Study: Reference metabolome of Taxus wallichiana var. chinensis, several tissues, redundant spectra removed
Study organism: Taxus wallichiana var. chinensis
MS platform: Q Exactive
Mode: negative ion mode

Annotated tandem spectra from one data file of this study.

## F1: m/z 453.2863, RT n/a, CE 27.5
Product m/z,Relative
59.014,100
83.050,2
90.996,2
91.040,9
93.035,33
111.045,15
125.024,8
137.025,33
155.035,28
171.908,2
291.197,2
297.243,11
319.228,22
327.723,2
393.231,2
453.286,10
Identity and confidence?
Tentative composition C25H41O7-.
Fragment ions: m/z 453.286 C25H41O7- (precursor); m/z 319.228 C20H31O3-; m/z 297.243 C18H33O3-; m/z 155.035 C7H7O4-; m/z 137.025 C7H5O3-; m/z 125.024 C6H5O3-; m/z 111.045 C6H7O2-; m/z 93.035 C6H5O-; m/z 91.040 C3H7O3-; m/z 59.014 C2H3O2-

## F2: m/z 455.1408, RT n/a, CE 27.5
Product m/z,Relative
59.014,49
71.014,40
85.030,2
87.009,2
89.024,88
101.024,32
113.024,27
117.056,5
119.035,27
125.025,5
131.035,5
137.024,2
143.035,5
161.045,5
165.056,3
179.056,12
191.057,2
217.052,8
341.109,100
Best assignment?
Ion formula C17H27O14-; adduct and structure open.
Fragment ions: m/z 341.109 C12H21O11-; m/z 217.052 C12H9O4-; m/z 179.056 C6H11O6-; m/z 161.045 C6H9O5-; m/z 143.035 C6H7O4-; m/z 131.035 C5H7O4-; m/z 125.025 C6H5O3-; m/z 119.035 C4H7O4-; m/z 117.056 C5H9O3-; m/z 113.024 C5H5O3-; m/z 101.024 C4H5O3-; m/z 89.024 C3H5O3-; m/z 71.014 C3H3O2-; m/z 59.014 C2H3O2-

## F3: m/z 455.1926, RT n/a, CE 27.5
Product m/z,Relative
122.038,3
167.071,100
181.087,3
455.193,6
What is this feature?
Ion formula C22H31O10-; adduct and structure open.
Fragment ions: m/z 455.193 C22H31O10- (precursor); m/z 167.071 C9H11O3-

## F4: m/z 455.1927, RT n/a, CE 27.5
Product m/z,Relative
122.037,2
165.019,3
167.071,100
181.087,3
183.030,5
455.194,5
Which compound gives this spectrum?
Ion formula C22H31O10-; adduct and structure open.
Fragment ions: m/z 455.194 C22H31O10- (precursor); m/z 183.030 C8H7O5-; m/z 167.071 C9H11O3-

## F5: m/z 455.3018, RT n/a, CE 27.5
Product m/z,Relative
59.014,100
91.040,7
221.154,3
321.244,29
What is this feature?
Ion formula C25H43O7-; adduct and structure open.
Fragment ions: m/z 321.244 C20H33O3-; m/z 91.040 C3H7O3-; m/z 59.014 C2H3O2-
